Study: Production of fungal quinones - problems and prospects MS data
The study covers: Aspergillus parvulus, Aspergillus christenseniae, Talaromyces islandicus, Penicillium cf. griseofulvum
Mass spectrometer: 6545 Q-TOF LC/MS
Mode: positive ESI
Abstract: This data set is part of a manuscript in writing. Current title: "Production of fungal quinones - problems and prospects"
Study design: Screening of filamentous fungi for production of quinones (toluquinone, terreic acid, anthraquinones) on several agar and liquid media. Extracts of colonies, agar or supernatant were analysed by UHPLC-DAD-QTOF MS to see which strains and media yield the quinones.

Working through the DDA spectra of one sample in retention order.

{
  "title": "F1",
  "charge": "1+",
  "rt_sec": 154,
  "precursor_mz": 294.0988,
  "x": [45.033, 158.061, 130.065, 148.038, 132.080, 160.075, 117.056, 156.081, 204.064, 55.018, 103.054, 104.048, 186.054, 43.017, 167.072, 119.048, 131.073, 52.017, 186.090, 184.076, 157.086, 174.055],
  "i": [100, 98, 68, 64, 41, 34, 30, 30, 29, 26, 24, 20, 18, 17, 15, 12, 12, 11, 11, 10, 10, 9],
  "ann": ["C2H5O+", "C10H8NO+", "C9H8N+", "C8H6NO2+", "C9H10N+", "C10H10NO+", "C8H7N+•", "C11H10N+", "C11H10NO3+ (loss of C3H6O3)", "C3H3O+", "C8H7+", "", "C11H8NO2+", "C2H3O+", "C12H9N+•", "C8H7O+", "C9H9N+•", "C3H2N+", "C12H12NO+", "C12H10NO+", "", "C10H8NO2+"]
}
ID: Ion formula C14H16NO6+; adduct and structure open.

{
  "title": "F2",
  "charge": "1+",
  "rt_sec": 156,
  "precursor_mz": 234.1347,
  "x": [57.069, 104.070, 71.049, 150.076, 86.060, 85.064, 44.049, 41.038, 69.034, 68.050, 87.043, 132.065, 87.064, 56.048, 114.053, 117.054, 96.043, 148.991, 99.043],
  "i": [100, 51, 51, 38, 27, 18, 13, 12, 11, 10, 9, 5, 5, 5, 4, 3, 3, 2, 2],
  "ann": ["C4H9+", "C4H10NO2+", "", "C5H12NO4+ (loss of C5H8O)", "C4H8NO+", "C5H9O+", "", "", "", "", "", "C5H10NO3+", "", "C3H6N+", "", "", "", "", ""]
}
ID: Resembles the [M+H]+ spectrum of Thr-C5:0 (CCCCC(=O)NC(C(=O)O)C(C)O, m/z 204.1230); the precursor differs by +CH2O. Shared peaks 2, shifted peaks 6. That gives C10H19NO5 ([M+H]+). The link is tentative.

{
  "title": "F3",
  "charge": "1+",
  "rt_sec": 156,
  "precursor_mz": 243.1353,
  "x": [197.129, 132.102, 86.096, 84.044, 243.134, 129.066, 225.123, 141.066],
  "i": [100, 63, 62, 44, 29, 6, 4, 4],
  "ann": ["C10H17N2O2+ (loss of CH2O2)", "C6H14NO2+", "C5H12N+", "C4H6NO+", "C11H19N2O4+ precursor", "C5H9N2O2+", "C11H17N2O3+ (loss of H2O)", "C6H9N2O2+"]
}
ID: Likely formula C11H18N2O4 ([M+H]+, ion C11H19N2O4+). Class: Carboxylic acids and derivatives.
Chance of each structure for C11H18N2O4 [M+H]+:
3-(5-butan-2-yl-3,6-dioxopiperazin-2-yl)propanoic acid, CCC(C)C1NC(=O)C(CCC(=O)O)NC1=O (7%)
PyroglutamylIsoleucine, CCC(C)C(NC(=O)C1CCC(=O)N1)C(=O)O (6%)
Pyroglutamylleucine, CC(C)CC(NC(=O)C1CCC(=O)N1)C(=O)O (5%)
something else (82%)

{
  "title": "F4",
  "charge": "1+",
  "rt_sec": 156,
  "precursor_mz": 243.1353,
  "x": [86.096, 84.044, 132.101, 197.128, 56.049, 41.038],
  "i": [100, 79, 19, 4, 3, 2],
  "ann": ["C5H12N+", "C4H6NO+", "C6H14NO2+", "", "", ""]
}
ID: Ion formula C11H19N2O4+; adduct and structure open. Class: Carboxylic acids and derivatives.

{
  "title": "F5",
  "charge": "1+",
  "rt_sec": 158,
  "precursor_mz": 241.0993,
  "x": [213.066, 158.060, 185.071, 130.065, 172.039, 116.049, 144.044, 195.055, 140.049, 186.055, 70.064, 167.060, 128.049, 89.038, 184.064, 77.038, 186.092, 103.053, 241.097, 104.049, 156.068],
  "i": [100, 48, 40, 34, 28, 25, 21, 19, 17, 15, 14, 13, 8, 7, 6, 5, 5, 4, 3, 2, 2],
  "ann": ["C12H9N2O2+ (loss of C2H4)", "C10H8NO+ (loss of C4H5NO)", "C11H9N2O+ (loss of C3H4O)", "C9H8N+", "C10H6NO2+ (loss of C4H7N)", "C8H6N+", "C9H6NO+ (loss of C5H7NO)", "C12H7N2O+ (loss of C2H6O)", "C10H6N+", "C11H8NO2+ (loss of C3H5N)", "C4H8N+", "C11H7N2+ (loss of C3H6O2)", "C9H6N+", "C7H5+", "", "C6H5+", "C12H12NO+ (loss of C2HNO)", "C8H7+", "C14H13N2O2+ precursor", "", ""]
}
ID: Likely formula C14H12N2O2 ([M+H]+, ion C14H13N2O2+).

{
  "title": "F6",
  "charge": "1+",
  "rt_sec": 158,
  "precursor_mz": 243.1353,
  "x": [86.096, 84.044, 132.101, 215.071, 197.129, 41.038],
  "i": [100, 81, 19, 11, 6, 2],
  "ann": ["C5H12N+", "C4H6NO+", "C6H14NO2+", "", "C10H17N2O2+ (loss of CH2O2)", ""]
}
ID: Ion formula C11H19N2O4+; adduct and structure open.

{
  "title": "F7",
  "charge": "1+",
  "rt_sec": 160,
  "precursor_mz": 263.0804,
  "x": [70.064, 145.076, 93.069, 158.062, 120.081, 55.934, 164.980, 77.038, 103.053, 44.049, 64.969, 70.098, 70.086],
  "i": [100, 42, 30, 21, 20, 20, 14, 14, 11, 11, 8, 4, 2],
  "ann": ["C4H8N+", "C9H9N2+", "C7H9+", "", "C8H10N+", "", "", "C6H5+", "", "C2H6N+", "", "", ""]
}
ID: Likely formula C14H12N2O2 ([M+Na]+, ion C14H12N2NaO2+). Another ion of the same compound would help confirm this.

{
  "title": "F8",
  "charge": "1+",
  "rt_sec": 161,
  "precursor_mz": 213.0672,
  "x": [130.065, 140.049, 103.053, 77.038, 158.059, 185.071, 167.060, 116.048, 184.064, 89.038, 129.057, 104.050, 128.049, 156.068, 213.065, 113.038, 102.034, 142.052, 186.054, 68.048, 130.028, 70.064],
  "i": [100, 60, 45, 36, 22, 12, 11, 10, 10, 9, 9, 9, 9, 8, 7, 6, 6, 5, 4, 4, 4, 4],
  "ann": ["C9H8N+ (loss of C3HNO2)", "C10H6N+ (loss of C2H3NO2)", "C8H7+", "C6H5+", "C10H8NO+ (loss of C2HNO)", "C11H9N2O+ (loss of CO)", "C11H7N2+ (loss of CH2O2)", "C8H6N+ (loss of C4H3NO2)", "", "C7H5+", "", "C7H6N+", "C9H6N+ (loss of C3H3NO2)", "", "C12H9N2O2+ precursor", "C9H5+", "C7H4N+", "", "C11H8NO2+ (loss of HCN)", "", "", ""]
}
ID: Ion formula C12H9N2O2+; adduct and structure open.

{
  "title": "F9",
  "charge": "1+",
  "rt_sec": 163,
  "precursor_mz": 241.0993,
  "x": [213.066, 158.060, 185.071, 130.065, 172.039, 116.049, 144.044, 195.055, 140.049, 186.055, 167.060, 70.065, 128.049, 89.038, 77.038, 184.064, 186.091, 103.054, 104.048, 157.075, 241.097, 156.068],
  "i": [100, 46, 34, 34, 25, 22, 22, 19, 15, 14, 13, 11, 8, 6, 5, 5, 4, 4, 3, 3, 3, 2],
  "ann": ["C12H9N2O2+ (loss of C2H4)", "C10H8NO+ (loss of C4H5NO)", "C11H9N2O+ (loss of C3H4O)", "C9H8N+", "C10H6NO2+ (loss of C4H7N)", "C8H6N+", "C9H6NO+ (loss of C5H7NO)", "C12H7N2O+ (loss of C2H6O)", "C10H6N+", "C11H8NO2+ (loss of C3H5N)", "C11H7N2+ (loss of C3H6O2)", "C4H8N+", "C9H6N+", "C7H5+", "C6H5+", "", "C12H12NO+ (loss of C2HNO)", "", "", "", "C14H13N2O2+ precursor", ""]
}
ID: Likely formula C14H12N2O2 ([M+H]+, ion C14H13N2O2+).

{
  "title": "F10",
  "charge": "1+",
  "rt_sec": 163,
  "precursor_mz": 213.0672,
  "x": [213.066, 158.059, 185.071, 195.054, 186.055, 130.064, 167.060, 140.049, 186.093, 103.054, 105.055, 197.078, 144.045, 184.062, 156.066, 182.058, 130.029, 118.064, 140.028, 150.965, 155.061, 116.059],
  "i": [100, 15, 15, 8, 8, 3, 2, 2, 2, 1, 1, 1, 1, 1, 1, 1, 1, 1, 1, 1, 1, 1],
  "ann": ["C12H9N2O2+ precursor", "C10H8NO+ (loss of C2HNO)", "C11H9N2O+ (loss of CO)", "C12H7N2O+ (loss of H2O)", "C11H8NO2+ (loss of HCN)", "C9H8N+ (loss of C3HNO2)", "C11H7N2+ (loss of CH2O2)", "C10H6N+ (loss of C2H3NO2)", "", "C8H7+", "", "", "C9H6NO+ (loss of C3H3NO)", "", "", "", "", "", "", "", "", ""]
}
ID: Ion formula C12H9N2O2+; adduct and structure open.

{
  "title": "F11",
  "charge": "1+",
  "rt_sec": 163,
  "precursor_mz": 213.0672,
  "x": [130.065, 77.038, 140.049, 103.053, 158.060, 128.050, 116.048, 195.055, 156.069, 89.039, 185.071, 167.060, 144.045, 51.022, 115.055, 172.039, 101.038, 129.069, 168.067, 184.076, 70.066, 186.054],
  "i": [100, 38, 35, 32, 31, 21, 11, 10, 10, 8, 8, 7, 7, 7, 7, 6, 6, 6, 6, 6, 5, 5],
  "ann": ["C9H8N+ (loss of C3HNO2)", "C6H5+", "C10H6N+ (loss of C2H3NO2)", "C8H7+", "C10H8NO+ (loss of C2HNO)", "C9H6N+ (loss of C3H3NO2)", "C8H6N+ (loss of C4H3NO2)", "C12H7N2O+ (loss of H2O)", "", "C7H5+", "C11H9N2O+ (loss of CO)", "C11H7N2+ (loss of CH2O2)", "C9H6NO+ (loss of C3H3NO)", "C4H3+", "C9H7+ (loss of C3H2N2O2)", "C10H6NO2+ (loss of C2H3N)", "C8H5+", "C10H9+ (loss of C2N2O2)", "", "", "", "C11H8NO2+ (loss of HCN)"]
}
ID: Ion formula C12H9N2O2+; adduct and structure open.

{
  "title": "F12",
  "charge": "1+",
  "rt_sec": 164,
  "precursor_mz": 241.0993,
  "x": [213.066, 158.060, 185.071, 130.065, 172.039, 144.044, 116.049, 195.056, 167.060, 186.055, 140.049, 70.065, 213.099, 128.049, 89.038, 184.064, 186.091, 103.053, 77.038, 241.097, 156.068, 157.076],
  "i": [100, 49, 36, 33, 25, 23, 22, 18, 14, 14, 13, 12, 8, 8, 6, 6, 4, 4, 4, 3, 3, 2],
  "ann": ["C12H9N2O2+ (loss of C2H4)", "C10H8NO+ (loss of C4H5NO)", "C11H9N2O+ (loss of C3H4O)", "C9H8N+", "C10H6NO2+ (loss of C4H7N)", "C9H6NO+ (loss of C5H7NO)", "C8H6N+", "C12H7N2O+ (loss of C2H6O)", "C11H7N2+ (loss of C3H6O2)", "C11H8NO2+ (loss of C3H5N)", "C10H6N+", "C4H8N+", "", "C9H6N+", "C7H5+", "", "C12H12NO+ (loss of C2HNO)", "C8H7+", "", "C14H13N2O2+ precursor", "", ""]
}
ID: Likely formula C14H12N2O2 ([M+H]+, ion C14H13N2O2+).

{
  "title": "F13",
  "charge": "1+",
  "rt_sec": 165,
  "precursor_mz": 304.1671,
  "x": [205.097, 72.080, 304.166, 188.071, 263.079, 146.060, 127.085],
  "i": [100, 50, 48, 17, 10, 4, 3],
  "ann": ["C11H13N2O2+ (loss of C5H9NO)", "C4H10N+", "C16H22N3O3+ precursor", "C11H10NO2+", "", "C9H8NO+", "C6H11N2O+"]
}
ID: Tentative: Val-trp (C16H21N3O3, [M+H]+), CC(C)C(N)C(=O)NC(Cc1c[nH]c2ccccc12)C(=O)O, or a close isomer.

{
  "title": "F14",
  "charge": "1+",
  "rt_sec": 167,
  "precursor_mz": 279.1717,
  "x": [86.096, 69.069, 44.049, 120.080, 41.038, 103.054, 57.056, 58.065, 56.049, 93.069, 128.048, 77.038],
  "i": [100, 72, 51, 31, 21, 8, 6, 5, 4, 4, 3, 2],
  "ann": ["C5H12N+", "C5H9+", "C2H6N+", "C8H10N+", "C3H5+", "C8H7+", "", "C3H8N+", "C3H6N+", "", "", ""]
}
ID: [M+H]+ of C15H22N2O3: H-Ile-Phe, CCC(C)C(N)C(=O)NC(Cc1ccccc1)C(=O)O, or an isomer much like it.
Chance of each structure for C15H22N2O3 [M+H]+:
H-Ile-Phe, CCC(C)C(N)C(=O)NC(Cc1ccccc1)C(=O)O (97%)
something else (3%)

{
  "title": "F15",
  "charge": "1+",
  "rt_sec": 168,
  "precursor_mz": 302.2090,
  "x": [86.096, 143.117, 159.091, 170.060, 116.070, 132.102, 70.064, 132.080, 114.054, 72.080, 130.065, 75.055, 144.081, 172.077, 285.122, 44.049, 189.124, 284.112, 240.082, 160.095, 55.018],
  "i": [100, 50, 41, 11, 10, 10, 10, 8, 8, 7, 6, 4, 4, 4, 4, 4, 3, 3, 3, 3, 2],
  "ann": ["C5H12N+", "C7H15N2O+", "C10H11N2+", "", "C5H10NO2+", "C6H14NO2+", "C4H8N+", "C9H10N+", "C5H8NO2+", "C4H10N+", "C9H8N+", "C2H7N2O+", "C10H10N+", "", "", "", "", "", "", "", ""]
}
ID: Likely formula C14H27N3O4 ([M+H]+, ion C14H28N3O4+).
Chance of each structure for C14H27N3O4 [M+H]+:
CC(C)CC(N)C(=O)NCC(=O)NC(CC(C)C)C(=O)O (13%)
Leu-Gly-Ile, CCC(C)C(NC(=O)CNC(=O)C(N)CC(C)C)C(=O)O (8%)
Ile-Gly-Leu, CCC(C)C(N)C(=O)NCC(=O)NC(CC(C)C)C(=O)O (7%)
Ile-Gly-Ile, CCC(C)C(N)C(=O)NCC(=O)NC(C(=O)O)C(C)CC (5%)
something else (67%)

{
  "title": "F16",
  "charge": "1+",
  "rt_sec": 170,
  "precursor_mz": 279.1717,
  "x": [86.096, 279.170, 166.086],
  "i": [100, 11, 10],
  "ann": ["C5H12N+", "C15H23N2O3+ precursor", "C9H12NO2+"]
}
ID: Likely formula C15H22N2O3 ([M+H]+, ion C15H23N2O3+). Class: Carboxylic acids and derivatives.
Chance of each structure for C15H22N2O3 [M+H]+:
H-Leu-Phe-OH, CC(C)CC(N)C(=O)NC(Cc1ccccc1)C(=O)O (13%)
H-Ile-Phe, CCC(C)C(N)C(=O)NC(Cc1ccccc1)C(=O)O (4%)
something else (83%)

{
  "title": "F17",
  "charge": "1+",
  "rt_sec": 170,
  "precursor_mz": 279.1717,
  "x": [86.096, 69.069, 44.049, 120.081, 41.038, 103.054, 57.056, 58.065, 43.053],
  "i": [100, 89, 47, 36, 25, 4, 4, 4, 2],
  "ann": ["C5H12N+", "C5H9+", "C2H6N+", "C8H10N+", "C3H5+", "C8H7+", "", "", ""]
}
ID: [M+H]+ of C15H22N2O3: H-Ile-Phe, CCC(C)C(N)C(=O)NC(Cc1ccccc1)C(=O)O, or an isomer much like it. Class: Carboxylic acids and derivatives.
Chance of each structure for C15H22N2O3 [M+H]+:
H-Ile-Phe, CCC(C)C(N)C(=O)NC(Cc1ccccc1)C(=O)O (97%)
something else (3%)

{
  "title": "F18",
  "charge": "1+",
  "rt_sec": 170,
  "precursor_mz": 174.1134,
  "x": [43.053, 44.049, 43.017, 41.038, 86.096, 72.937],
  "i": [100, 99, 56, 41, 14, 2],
  "ann": ["C3H7+", "C2H6N+", "C2H3O+", "C3H5+", "C5H12N+ (loss of C3H4O3)", ""]
}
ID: [M+H]+ of N-acetyl-l-leucine (C8H15NO3); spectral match. CC(O)=NC(CC(C)C)C(=O)O A positional isomer or stereoisomer could give the same spectrum. Belongs to Organic acids and derivatives > Carboxylic acids and derivatives.

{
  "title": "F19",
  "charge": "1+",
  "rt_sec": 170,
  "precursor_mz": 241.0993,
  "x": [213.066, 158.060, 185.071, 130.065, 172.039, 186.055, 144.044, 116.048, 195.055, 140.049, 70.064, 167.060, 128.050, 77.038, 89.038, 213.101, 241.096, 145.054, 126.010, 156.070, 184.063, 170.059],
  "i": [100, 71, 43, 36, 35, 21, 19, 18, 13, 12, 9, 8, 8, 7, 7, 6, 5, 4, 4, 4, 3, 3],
  "ann": ["C12H9N2O2+ (loss of C2H4)", "C10H8NO+ (loss of C4H5NO)", "C11H9N2O+ (loss of C3H4O)", "C9H8N+", "C10H6NO2+ (loss of C4H7N)", "C11H8NO2+ (loss of C3H5N)", "C9H6NO+ (loss of C5H7NO)", "C8H6N+", "C12H7N2O+ (loss of C2H6O)", "C10H6N+", "C4H8N+", "C11H7N2+ (loss of C3H6O2)", "C9H6N+", "C6H5+", "C7H5+", "C13H13N2O+ (loss of CO)", "C14H13N2O2+ precursor", "", "", "", "", ""]
}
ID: Likely formula C14H12N2O2 ([M+H]+, ion C14H13N2O2+).

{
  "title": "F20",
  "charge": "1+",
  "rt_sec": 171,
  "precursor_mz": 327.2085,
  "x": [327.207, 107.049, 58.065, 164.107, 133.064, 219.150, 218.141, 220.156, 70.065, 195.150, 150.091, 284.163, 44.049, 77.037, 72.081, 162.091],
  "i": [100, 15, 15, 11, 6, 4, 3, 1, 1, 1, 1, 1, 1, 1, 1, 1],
  "ann": ["C20H27N2O2+ precursor", "C7H7O+", "C3H8N+", "C10H14NO+", "C9H9O+", "C13H19N2O+", "C13H18N2O+•", "", "C4H8N+", "C11H19N2O+", "C9H12NO+", "C18H22NO2+ (loss of C2H5N)", "C2H6N+", "C6H5+", "", ""]
}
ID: Ion formula C20H27N2O2+; adduct and structure open.

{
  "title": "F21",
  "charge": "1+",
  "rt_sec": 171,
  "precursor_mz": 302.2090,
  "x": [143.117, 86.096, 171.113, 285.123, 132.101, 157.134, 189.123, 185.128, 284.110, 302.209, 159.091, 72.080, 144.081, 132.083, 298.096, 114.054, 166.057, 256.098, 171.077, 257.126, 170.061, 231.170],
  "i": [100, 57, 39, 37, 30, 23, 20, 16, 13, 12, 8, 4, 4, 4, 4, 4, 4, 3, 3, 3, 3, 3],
  "ann": ["C7H15N2O+", "C5H12N+", "C8H15N2O2+", "", "C6H14NO2+", "C8H17N2O+", "C8H17N2O3+", "C9H17N2O2+", "", "C14H28N3O4+ precursor", "C10H11N2+", "C4H10N+", "C10H10N+", "", "", "", "", "", "", "", "", ""]
}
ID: Likely formula C14H27N3O4 ([M+H]+, ion C14H28N3O4+).
Chance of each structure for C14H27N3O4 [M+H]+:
Gly-Ile-Ile, CCC(C)C(NC(=O)C(NC(=O)CN)C(C)CC)C(=O)O (14%)
something else (86%)

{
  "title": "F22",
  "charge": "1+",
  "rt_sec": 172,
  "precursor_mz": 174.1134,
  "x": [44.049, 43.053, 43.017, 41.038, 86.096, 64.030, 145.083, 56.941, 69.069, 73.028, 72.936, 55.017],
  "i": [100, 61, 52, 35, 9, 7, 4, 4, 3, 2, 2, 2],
  "ann": ["C2H6N+", "C3H7+", "C2H3O+", "C3H5+", "C5H12N+ (loss of C3H4O3)", "", "", "", "C5H9+", "", "", ""]
}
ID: Putatively N-acetyl-l-leucine (C8H15NO3, [M+H]+): CC(O)=NC(CC(C)C)C(=O)O No standard was run, so an isomer is possible.

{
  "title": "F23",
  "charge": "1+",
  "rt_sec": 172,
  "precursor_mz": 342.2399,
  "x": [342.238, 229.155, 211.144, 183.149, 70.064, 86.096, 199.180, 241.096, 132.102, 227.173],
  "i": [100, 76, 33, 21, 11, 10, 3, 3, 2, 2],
  "ann": ["C17H32N3O4+ precursor", "C11H21N2O3+", "C11H19N2O2+", "C10H19N2O+", "C4H8N+", "C5H12N+", "", "", "C6H14NO2+", ""]
}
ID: [M+H]+, C17H31N3O4, CCC(C)C(N)C(=O)N1CCCC1C(=O)NC(C(=O)O)C(C)CC, diprotin A [level 2] A positional isomer or stereoisomer could give the same spectrum.

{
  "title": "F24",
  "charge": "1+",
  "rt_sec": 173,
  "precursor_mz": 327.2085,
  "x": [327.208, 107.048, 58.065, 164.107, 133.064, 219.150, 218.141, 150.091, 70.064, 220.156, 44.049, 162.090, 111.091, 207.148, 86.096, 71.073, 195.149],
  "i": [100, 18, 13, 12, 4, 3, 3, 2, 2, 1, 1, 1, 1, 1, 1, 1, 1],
  "ann": ["C20H27N2O2+ precursor", "C7H7O+", "C3H8N+", "C10H14NO+", "C9H9O+", "C13H19N2O+", "C13H18N2O+•", "C9H12NO+", "C4H8N+", "", "C2H6N+", "C10H12NO+", "C6H11N2+", "", "", "", ""]
}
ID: Ion formula C20H27N2O2+; adduct and structure open.

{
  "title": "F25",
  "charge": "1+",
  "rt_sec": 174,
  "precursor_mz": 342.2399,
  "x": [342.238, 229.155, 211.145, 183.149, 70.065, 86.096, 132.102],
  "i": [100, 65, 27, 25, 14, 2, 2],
  "ann": ["C17H32N3O4+ precursor", "C11H21N2O3+", "C11H19N2O2+", "C10H19N2O+", "C4H8N+", "C5H12N+", "C6H14NO2+"]
}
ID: diprotin A, C17H31N3O4, [M+H]+, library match (level 2). SMILES CCC(C)C(N)C(=O)N1CCCC1C(=O)NC(C(=O)O)C(C)CC Stereochemistry is not determined. (Organic acids and derivatives / Carboxylic acids and derivatives)
